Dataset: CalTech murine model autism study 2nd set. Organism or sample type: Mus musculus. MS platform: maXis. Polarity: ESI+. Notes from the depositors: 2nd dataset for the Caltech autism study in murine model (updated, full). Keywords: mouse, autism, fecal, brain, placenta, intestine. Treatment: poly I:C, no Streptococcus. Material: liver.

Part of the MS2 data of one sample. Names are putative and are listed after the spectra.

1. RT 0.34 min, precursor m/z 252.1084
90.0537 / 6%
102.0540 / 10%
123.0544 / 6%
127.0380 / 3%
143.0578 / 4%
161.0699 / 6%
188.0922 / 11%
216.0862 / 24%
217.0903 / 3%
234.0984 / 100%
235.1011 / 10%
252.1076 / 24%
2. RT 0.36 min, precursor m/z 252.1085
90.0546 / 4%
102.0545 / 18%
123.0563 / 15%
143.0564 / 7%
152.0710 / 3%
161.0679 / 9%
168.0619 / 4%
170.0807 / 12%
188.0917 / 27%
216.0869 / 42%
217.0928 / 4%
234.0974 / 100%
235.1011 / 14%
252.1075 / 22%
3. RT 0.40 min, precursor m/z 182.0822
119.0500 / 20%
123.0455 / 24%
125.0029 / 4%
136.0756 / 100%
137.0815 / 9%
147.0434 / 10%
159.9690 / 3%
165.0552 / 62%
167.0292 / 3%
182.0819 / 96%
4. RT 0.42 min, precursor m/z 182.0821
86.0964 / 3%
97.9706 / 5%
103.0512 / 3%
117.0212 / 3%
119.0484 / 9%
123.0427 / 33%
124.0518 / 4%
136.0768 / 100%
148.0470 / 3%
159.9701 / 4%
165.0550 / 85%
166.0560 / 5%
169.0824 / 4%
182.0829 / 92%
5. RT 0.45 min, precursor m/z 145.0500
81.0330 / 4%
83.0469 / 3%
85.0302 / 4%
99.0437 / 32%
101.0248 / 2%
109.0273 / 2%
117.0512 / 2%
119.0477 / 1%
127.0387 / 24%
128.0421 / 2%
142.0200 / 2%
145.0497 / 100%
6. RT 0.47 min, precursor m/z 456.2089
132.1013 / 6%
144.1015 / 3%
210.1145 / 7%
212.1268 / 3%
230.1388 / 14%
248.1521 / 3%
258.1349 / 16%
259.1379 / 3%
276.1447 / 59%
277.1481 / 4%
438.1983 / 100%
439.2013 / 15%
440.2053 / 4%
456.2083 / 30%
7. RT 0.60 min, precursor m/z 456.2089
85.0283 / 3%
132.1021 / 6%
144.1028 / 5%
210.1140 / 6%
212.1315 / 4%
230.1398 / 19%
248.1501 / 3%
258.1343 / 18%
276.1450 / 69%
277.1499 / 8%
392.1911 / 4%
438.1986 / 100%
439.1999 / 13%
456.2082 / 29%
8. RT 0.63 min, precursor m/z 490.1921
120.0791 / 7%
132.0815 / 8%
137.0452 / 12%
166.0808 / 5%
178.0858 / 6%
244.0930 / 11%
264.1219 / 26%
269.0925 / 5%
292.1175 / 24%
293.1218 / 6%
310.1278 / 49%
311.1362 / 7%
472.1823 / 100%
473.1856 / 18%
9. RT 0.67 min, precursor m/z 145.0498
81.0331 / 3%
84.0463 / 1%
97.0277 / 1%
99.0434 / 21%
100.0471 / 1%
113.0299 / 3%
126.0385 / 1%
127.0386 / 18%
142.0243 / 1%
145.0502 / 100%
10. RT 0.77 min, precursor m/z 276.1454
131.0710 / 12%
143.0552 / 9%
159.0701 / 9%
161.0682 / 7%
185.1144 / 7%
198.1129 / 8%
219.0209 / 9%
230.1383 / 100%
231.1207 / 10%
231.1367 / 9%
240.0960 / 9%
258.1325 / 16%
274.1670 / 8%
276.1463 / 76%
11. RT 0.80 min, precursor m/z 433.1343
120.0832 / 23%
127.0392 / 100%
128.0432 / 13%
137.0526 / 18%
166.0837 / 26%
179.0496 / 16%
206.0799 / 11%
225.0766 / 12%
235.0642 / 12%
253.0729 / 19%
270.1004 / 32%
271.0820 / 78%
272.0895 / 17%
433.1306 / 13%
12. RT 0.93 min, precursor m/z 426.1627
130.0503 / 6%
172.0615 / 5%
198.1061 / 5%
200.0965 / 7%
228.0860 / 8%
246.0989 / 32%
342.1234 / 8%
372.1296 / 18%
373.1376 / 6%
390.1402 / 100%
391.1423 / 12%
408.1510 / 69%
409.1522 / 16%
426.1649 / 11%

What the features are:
1 (252.1084): C9H18NO7+; most likely C9H17NO7 as [M+H]+. No structure assigned. Class: Carboxylic acids and derivatives.
Structure candidates for C9H17NO7 [M+H]+, most likely first: 0.21 N-(1-Deoxy-1-fructosyl)alanine, CC(NCC1(O)OC(CO)C(O)C1O)C(=O)O; 0.16 N-(1-deoxy-fructopyranos-1-yl)-alanine betaine, CC(NCC1(O)OCC(O)C(O)C1O)C(=O)O; 0.14 CC(NC(C=O)C(O)C(O)C(O)CO)C(=O)O; 0.04 CC(NCC(=O)C(O)C(O)C(O)CO)C(=O)O; 0.45 something else
Annotated peaks: m/z 188.0922 C8H14NO4+ (CH2O2 + H2O lost); m/z 216.0862 C9H14NO5+ (2 H2O lost); m/z 234.0984 C9H16NO6+ (H2O lost); m/z 252.1076 C9H18NO7+ precursor
2 (252.1085): C9H18NO7+; most likely C9H17NO7 as [M+H]+. No structure assigned. Estimated probability 0.96.
Structure candidates for C9H17NO7 [M+H]+, most likely first: 0.21 N-(1-Deoxy-1-fructosyl)alanine, CC(NCC1(O)OC(CO)C(O)C1O)C(=O)O; 0.16 N-(1-deoxy-fructopyranos-1-yl)-alanine betaine, CC(NCC1(O)OCC(O)C(O)C1O)C(=O)O; 0.14 CC(NC(C=O)C(O)C(O)C(O)CO)C(=O)O; 0.04 CC(NCC(=O)C(O)C(O)C(O)CO)C(=O)O; 0.45 something else
Annotated peaks: m/z 90.0546 C3H8NO2+; m/z 102.0545 C4H8NO2+; m/z 170.0807 C8H12NO3+ (CH6O4 lost); m/z 188.0917 C8H14NO4+ (CH2O2 + H2O lost); m/z 216.0869 C9H14NO5+ (2 H2O lost); m/z 234.0974 C9H16NO6+ (H2O lost); m/z 252.1075 C9H18NO7+ precursor
3 (182.0822): [M+H]+ of Tyrosine (C9H11NO3); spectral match. C(c1ccc(O)cc1)C(N)C(=O)O.
Annotated peaks: m/z 119.0500 C8H7O+ (CH5NO2 lost); m/z 136.0756 C8H10NO+ (CH2O2 lost); m/z 165.0552 C9H9O3+ (NH3 lost); m/z 182.0819 C9H12NO3+ precursor
4 (182.0821): [M+H]+ of Tyrosine (C9H11NO3); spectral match. NC(Cc1ccc(O)cc1)C(=O)O.
Annotated peaks: m/z 136.0768 C8H10NO+ (CH2O2 lost); m/z 165.0550 C9H9O3+ (NH3 lost); m/z 182.0829 C9H12NO3+ precursor
5 (145.0500): Composition C6H9O4+; not identified further.
Annotated peaks: m/z 81.0330 C5H5O+ (CH2O2 + H2O lost); m/z 99.0437 C5H7O2+ (CH2O2 lost); m/z 127.0387 C6H7O3+ (H2O lost); m/z 145.0497 C6H9O4+ precursor
6 (456.2089): C18H34NO12+; most likely C18H33NO12 as [M+H]+. No structure assigned.
Structure candidates for C18H33NO12 [M+H]+, most likely first: 0.30 CC(C)CC(NCC1(O)OCC(O)C(OC2OC(CO)C(O)C(O)C2O)C1O)C(=O)O; 0.20 CC(C)CC(NCC1(O)OC(CO)C(OC2OC(CO)C(O)C(O)C2O)C1O)C(=O)O; 0.50 something else
Annotated peaks: m/z 132.1013 C6H14NO2+; m/z 230.1388 C11H20NO4+; m/z 258.1349 C12H20NO5+; m/z 276.1447 C12H22NO6+; m/z 438.1983 C18H32NO11+ (H2O lost); m/z 456.2083 C18H34NO12+ precursor
7 (456.2089): C18H34NO12+; most likely C18H33NO12 as [M+H]+. No structure assigned.
Structure candidates for C18H33NO12 [M+H]+, most likely first: 0.30 CC(C)CC(NCC1(O)OCC(O)C(OC2OC(CO)C(O)C(O)C2O)C1O)C(=O)O; 0.20 CC(C)CC(NCC1(O)OC(CO)C(OC2OC(CO)C(O)C(O)C2O)C1O)C(=O)O; 0.50 something else
Annotated peaks: m/z 132.1021 C6H14NO2+; m/z 144.1028 C7H14NO2+; m/z 210.1140 C11H16NO3+; m/z 230.1398 C11H20NO4+; m/z 258.1343 C12H20NO5+; m/z 276.1450 C12H22NO6+; m/z 438.1986 C18H32NO11+ (H2O lost); m/z 456.2082 C18H34NO12+ precursor
8 (490.1921): C21H32NO12+; most likely C21H31NO12 as [M+H]+. No structure assigned.
Structure candidates for C21H31NO12 [M+H]+, most likely first: 0.30 O=C(O)C(Cc1ccccc1)NCC1(O)OCC(O)C(OC2OC(CO)C(O)C(O)C2O)C1O; 0.05 O=C(O)C(Cc1ccccc1)NCC1(O)OC(CO)C(OC2OC(CO)C(O)C(O)C2O)C1O (in silico); 0.65 something else
Annotated peaks: m/z 132.0815 C9H10N+; m/z 137.0452 C4H9O5+; m/z 178.0858 C10H12NO2+; m/z 292.1175 C15H18NO5+; m/z 310.1278 C15H20NO6+; m/z 311.1362 C12H23O9+; m/z 472.1823 C21H30NO11+ (H2O lost)
9 (145.0498): Composition C6H9O4+; not identified further.
Annotated peaks: m/z 81.0331 C5H5O+ (CH2O2 + H2O lost); m/z 99.0434 C5H7O2+ (CH2O2 lost); m/z 127.0386 C6H7O3+ (H2O lost); m/z 145.0502 C6H9O4+ precursor
10 (276.1454): Composition C12H22NO6+; not identified further. Estimated probability 0.96.
Annotated peaks: m/z 131.0710 C6H11O3+; m/z 198.1129 C10H16NO3+ (C2H6O3 lost); m/z 230.1383 C11H20NO4+ (CH2O2 lost); m/z 276.1463 C12H22NO6+ precursor
11 (433.1343): Composition C18H25O12+; not identified further. Estimated probability 0.90.
Annotated peaks: m/z 127.0392 C6H7O3+; m/z 179.0496 C13H7O+; m/z 225.0766 C11H13O5+; m/z 271.0820 C12H15O7+; m/z 272.0895 C12H16O7+•; m/z 433.1306 C18H25O12+ precursor
12 (426.1627): Composition C16H28NO12+; not identified further. Estimated probability 0.98.
Annotated peaks: m/z 130.0503 C5H8NO3+; m/z 172.0615 C7H10NO4+; m/z 228.0860 C10H14NO5+; m/z 246.0989 C10H16NO6+; m/z 372.1296 C16H22NO9+ (3 H2O lost); m/z 390.1402 C16H24NO10+ (2 H2O lost); m/z 408.1510 C16H26NO11+ (H2O lost); m/z 426.1649 C16H28NO12+ precursor
